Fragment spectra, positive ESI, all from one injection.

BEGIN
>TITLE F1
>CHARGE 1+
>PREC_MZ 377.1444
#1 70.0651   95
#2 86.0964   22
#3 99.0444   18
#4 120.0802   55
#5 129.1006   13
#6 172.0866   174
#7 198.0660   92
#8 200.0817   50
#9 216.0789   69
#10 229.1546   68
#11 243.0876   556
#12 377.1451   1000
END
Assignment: [M+H]+ of C17H20N4O6. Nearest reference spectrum Riboflavin, c1(=O)[nH]c(=O)nc2n(CC(O)C(O)C(O)CO)c3cc(C)c(C)cc3nc1-2; the fit is partial, so an isomer is as likely. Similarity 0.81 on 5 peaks. RT = 4.0 min.
Assigned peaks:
99.0444 C5H7O2+
172.0866 C10H10N3+
198.0660 C11H8N3O+
200.0817 C11H10N3O+
377.1451 C17H21N4O6+ precursor

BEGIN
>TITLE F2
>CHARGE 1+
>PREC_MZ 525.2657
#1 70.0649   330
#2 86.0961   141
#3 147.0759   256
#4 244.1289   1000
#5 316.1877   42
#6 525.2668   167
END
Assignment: Likely formula C23H36N6O8 ([M+H]+, ion C23H37N6O8+). Class: Polypeptides. Estimated probability 0.92. RT = 3.9 min.
Candidates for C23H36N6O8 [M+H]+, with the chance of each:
CC(C)CC(NC(=O)CNC(=O)C1CCC(=O)N1)C(=O)N1CCCC1C(=O)NC(CCC(N)=O)C(=O)O (in silico) (9%)
CCC(C)C(NC(=O)CNC(=O)C1CCC(=O)N1)C(=O)N1CCCC1C(=O)NC(CCC(N)=O)C(=O)O (in silico) (4%)
something else (87%)
Assigned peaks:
70.0649 C4H8N+
86.0961 C5H12N+
147.0759 C5H11N2O3+
244.1289 C10H18N3O4+
525.2668 C23H37N6O8+ precursor

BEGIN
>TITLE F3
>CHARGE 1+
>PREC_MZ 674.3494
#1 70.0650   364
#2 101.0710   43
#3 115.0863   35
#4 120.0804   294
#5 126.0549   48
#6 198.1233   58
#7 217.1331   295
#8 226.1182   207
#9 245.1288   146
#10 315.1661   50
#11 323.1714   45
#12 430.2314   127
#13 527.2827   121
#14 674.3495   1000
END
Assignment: Likely formula C32H47N7O9 ([M+H]+, ion C32H48N7O9+). Class: Polypeptides. Estimated probability 0.97. RT = 4.1 min.
Candidates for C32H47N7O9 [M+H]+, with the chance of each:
CC(C)C(NC(=O)C(CO)NC(=O)C(CCC(N)=O)NC(=O)C1CCCN1C(=O)C1CCCN1C(=O)C(N)Cc1ccccc1)C(=O)O (61%)
something else (39%)
Assigned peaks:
70.0650 C4H8N+
101.0710 C4H9N2O+
115.0863 C5H11N2O+
120.0804 C8H10N+
126.0549 C6H8NO2+
198.1233 C9H16N3O2+
217.1331 C13H17N2O+
226.1182 C10H16N3O3+
245.1288 C14H17N2O2+
674.3495 C32H48N7O9+ precursor

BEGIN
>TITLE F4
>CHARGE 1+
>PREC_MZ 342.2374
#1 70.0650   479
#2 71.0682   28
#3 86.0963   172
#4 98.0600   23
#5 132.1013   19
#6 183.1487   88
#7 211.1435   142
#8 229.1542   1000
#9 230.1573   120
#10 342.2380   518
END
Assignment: Likely formula C17H31N3O4 ([M+H]+, ion C17H32N3O4+). Estimated probability 0.78. RT = 3.9 min.
Candidates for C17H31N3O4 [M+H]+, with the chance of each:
diprotin A, CCC(C)C(N)C(=O)N1CCCC1C(=O)NC(C(=O)O)C(C)CC (19%)
Leu-Pro-Ile, CCC(C)C(NC(=O)C1CCCN1C(=O)C(N)CC(C)C)C(=O)O (5%)
Ile-Pro-Leu, CCC(C)C(N)C(=O)N1CCCC1C(=O)NC(CC(C)C)C(=O)O (4%)
something else (72%)
Assigned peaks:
70.0650 C4H8N+
86.0963 C5H12N+
229.1542 C11H21N2O3+
342.2380 C17H32N3O4+ precursor

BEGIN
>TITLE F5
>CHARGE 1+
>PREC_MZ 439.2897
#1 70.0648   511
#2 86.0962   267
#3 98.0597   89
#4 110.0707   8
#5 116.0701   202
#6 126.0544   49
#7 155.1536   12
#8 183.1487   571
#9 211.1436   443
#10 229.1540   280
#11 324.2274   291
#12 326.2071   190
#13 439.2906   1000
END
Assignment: Likely formula C22H38N4O5 ([M+H]+, ion C22H39N4O5+). Class: Polypeptides. Estimated probability 0.98. RT = 4.1 min.
Candidates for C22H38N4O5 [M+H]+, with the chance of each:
CC(C)CC(N)C(=O)N1CCCC1C(=O)N1CCCC1C(=O)NC(CC(C)C)C(=O)O (4%)
CCC(C)C(NC(=O)C1CCCN1C(=O)C1CCCN1C(=O)C(N)CC(C)C)C(=O)O (in silico) (4%)
CCC(C)C(N)C(=O)N1CCCC1C(=O)N1CCCC1C(=O)NC(C(=O)O)C(C)CC (in silico) (3%)
CCC(C)C(N)C(=O)N1CCCC1C(=O)N1CCCC1C(=O)NC(CC(C)C)C(=O)O (in silico) (3%)
something else (86%)
Assigned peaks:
70.0648 C4H8N+
86.0962 C5H12N+
98.0597 C5H8NO+
116.0701 C5H10NO2+
126.0544 C6H8NO2+
229.1540 C11H21N2O3+
324.2274 C17H30N3O3+
326.2071 C16H28N3O4+
439.2906 C22H39N4O5+ precursor

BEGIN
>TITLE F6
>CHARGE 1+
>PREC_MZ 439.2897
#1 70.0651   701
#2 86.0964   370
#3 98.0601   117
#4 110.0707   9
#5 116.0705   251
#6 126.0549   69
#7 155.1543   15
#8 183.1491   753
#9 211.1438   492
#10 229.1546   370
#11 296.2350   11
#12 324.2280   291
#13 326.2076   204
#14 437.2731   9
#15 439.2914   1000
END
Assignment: Likely formula C22H38N4O5 ([M+H]+, ion C22H39N4O5+). Estimated probability 0.98. RT = 4.1 min.
Candidates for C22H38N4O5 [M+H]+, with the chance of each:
CC(C)CC(N)C(=O)N1CCCC1C(=O)N1CCCC1C(=O)NC(CC(C)C)C(=O)O (4%)
CCC(C)C(NC(=O)C1CCCN1C(=O)C1CCCN1C(=O)C(N)CC(C)C)C(=O)O (in silico) (4%)
CCC(C)C(N)C(=O)N1CCCC1C(=O)N1CCCC1C(=O)NC(C(=O)O)C(C)CC (in silico) (3%)
CCC(C)C(N)C(=O)N1CCCC1C(=O)N1CCCC1C(=O)NC(CC(C)C)C(=O)O (in silico) (3%)
something else (86%)
Assigned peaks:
70.0651 C4H8N+
86.0964 C5H12N+
98.0601 C5H8NO+
116.0705 C5H10NO2+
126.0549 C6H8NO2+
229.1546 C11H21N2O3+
324.2280 C17H30N3O3+
439.2914 C22H39N4O5+ precursor

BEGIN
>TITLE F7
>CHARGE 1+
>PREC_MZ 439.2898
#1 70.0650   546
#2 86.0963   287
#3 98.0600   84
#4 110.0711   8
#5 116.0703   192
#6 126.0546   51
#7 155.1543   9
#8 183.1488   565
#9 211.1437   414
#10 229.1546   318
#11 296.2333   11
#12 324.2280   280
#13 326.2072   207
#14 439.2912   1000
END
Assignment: Likely formula C22H38N4O5 ([M+H]+, ion C22H39N4O5+). Class: Polypeptides. Estimated probability 0.98. RT = 4.1 min.
Candidates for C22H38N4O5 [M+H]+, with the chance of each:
CC(C)CC(N)C(=O)N1CCCC1C(=O)N1CCCC1C(=O)NC(CC(C)C)C(=O)O (4%)
CCC(C)C(NC(=O)C1CCCN1C(=O)C1CCCN1C(=O)C(N)CC(C)C)C(=O)O (in silico) (4%)
CCC(C)C(N)C(=O)N1CCCC1C(=O)N1CCCC1C(=O)NC(C(=O)O)C(C)CC (in silico) (3%)
CCC(C)C(N)C(=O)N1CCCC1C(=O)N1CCCC1C(=O)NC(CC(C)C)C(=O)O (in silico) (3%)
something else (86%)
Assigned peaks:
70.0650 C4H8N+
86.0963 C5H12N+
98.0600 C5H8NO+
116.0703 C5H10NO2+
126.0546 C6H8NO2+
229.1546 C11H21N2O3+
324.2280 C17H30N3O3+
326.2072 C16H28N3O4+
439.2912 C22H39N4O5+ precursor

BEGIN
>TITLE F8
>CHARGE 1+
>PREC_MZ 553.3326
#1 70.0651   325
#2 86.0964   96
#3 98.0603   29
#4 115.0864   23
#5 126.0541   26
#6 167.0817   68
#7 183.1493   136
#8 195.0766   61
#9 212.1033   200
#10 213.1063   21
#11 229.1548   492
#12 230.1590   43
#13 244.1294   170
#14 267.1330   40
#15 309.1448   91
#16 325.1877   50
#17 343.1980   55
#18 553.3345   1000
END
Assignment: Likely formula C26H44N6O7 ([M+H]+, ion C26H45N6O7+). Class: Polypeptides. Estimated probability 0.97. RT = 4.1 min.
Assigned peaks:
70.0651 C4H8N+
86.0964 C5H12N+
98.0603 C5H8NO+
115.0864 C5H11N2O+
126.0541 C6H8NO2+
167.0817 C8H11N2O2+
195.0766 C9H11N2O3+
212.1033 C9H14N3O3+
229.1548 C11H21N2O3+
244.1294 C10H18N3O4+
309.1448 C15H21N2O5+
325.1877 C15H25N4O4+
553.3345 C26H45N6O7+ precursor

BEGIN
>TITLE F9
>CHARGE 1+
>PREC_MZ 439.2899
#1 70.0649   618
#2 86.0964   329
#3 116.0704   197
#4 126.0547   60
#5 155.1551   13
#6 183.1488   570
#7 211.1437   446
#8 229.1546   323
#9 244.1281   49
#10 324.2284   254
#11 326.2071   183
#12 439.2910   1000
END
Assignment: Likely formula C22H38N4O5 ([M+H]+, ion C22H39N4O5+). Estimated probability 0.98. RT = 3.8 min.
Candidates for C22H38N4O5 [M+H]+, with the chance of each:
CC(C)CC(N)C(=O)N1CCCC1C(=O)N1CCCC1C(=O)NC(CC(C)C)C(=O)O (4%)
CCC(C)C(NC(=O)C1CCCN1C(=O)C1CCCN1C(=O)C(N)CC(C)C)C(=O)O (in silico) (4%)
CCC(C)C(N)C(=O)N1CCCC1C(=O)N1CCCC1C(=O)NC(C(=O)O)C(C)CC (in silico) (3%)
CCC(C)C(N)C(=O)N1CCCC1C(=O)N1CCCC1C(=O)NC(CC(C)C)C(=O)O (in silico) (3%)
something else (86%)
Assigned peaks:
70.0649 C4H8N+
86.0964 C5H12N+
116.0704 C5H10NO2+
126.0547 C6H8NO2+
229.1546 C11H21N2O3+
244.1281 C10H18N3O4+
324.2284 C17H30N3O3+
326.2071 C16H28N3O4+
439.2910 C22H39N4O5+ precursor

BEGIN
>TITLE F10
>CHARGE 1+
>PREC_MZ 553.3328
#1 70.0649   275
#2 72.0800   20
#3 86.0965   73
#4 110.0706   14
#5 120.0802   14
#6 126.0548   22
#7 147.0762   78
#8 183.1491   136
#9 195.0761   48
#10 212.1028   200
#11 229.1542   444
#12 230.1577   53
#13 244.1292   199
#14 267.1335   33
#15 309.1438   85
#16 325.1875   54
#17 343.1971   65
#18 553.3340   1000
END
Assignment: Likely formula C26H44N6O7 ([M+H]+, ion C26H45N6O7+). Class: Polypeptides. Estimated probability 0.96. RT = 4.1 min.
Assigned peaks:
70.0649 C4H8N+
72.0800 C4H10N+
86.0965 C5H12N+
126.0548 C6H8NO2+
147.0762 C5H11N2O3+
195.0761 C9H11N2O3+
212.1028 C9H14N3O3+
229.1542 C11H21N2O3+
244.1292 C10H18N3O4+
309.1438 C15H21N2O5+
325.1875 C15H25N4O4+
343.1971 C15H27N4O5+
553.3340 C26H45N6O7+ precursor

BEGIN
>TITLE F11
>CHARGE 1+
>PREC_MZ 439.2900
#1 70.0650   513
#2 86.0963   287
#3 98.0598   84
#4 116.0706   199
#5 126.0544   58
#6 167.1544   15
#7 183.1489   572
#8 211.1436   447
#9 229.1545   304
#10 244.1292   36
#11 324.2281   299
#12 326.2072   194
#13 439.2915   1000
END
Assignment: Likely formula C22H38N4O5 ([M+H]+, ion C22H39N4O5+). Class: Polypeptides. Estimated probability 0.98. RT = 3.9 min.
Candidates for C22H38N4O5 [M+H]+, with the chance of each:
CC(C)CC(N)C(=O)N1CCCC1C(=O)N1CCCC1C(=O)NC(CC(C)C)C(=O)O (4%)
CCC(C)C(NC(=O)C1CCCN1C(=O)C1CCCN1C(=O)C(N)CC(C)C)C(=O)O (in silico) (4%)
CCC(C)C(N)C(=O)N1CCCC1C(=O)N1CCCC1C(=O)NC(C(=O)O)C(C)CC (in silico) (3%)
CCC(C)C(N)C(=O)N1CCCC1C(=O)N1CCCC1C(=O)NC(CC(C)C)C(=O)O (in silico) (3%)
something else (86%)
Assigned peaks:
70.0650 C4H8N+
86.0963 C5H12N+
98.0598 C5H8NO+
116.0706 C5H10NO2+
126.0544 C6H8NO2+
229.1545 C11H21N2O3+
244.1292 C10H18N3O4+
324.2281 C17H30N3O3+
326.2072 C16H28N3O4+
439.2915 C22H39N4O5+ precursor

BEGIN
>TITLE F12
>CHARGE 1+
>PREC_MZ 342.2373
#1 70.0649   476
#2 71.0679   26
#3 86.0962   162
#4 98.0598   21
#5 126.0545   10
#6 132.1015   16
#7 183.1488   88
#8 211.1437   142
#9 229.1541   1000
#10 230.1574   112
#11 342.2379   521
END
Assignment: Likely formula C17H31N3O4 ([M+H]+, ion C17H32N3O4+). Estimated probability 0.78. RT = 4.0 min.
Candidates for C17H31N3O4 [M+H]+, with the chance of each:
diprotin A, CCC(C)C(N)C(=O)N1CCCC1C(=O)NC(C(=O)O)C(C)CC (19%)
Leu-Pro-Ile, CCC(C)C(NC(=O)C1CCCN1C(=O)C(N)CC(C)C)C(=O)O (5%)
Ile-Pro-Leu, CCC(C)C(N)C(=O)N1CCCC1C(=O)NC(CC(C)C)C(=O)O (4%)
something else (72%)
Assigned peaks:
70.0649 C4H8N+
86.0962 C5H12N+
229.1541 C11H21N2O3+
342.2379 C17H32N3O4+ precursor

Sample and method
Species: Burkholderia multivorans
Acquired on: impact II
Extract: solid-phase extraction
Treatment: untreated control
Strain: CF2
Time: 48 h
Medium: LB
Title: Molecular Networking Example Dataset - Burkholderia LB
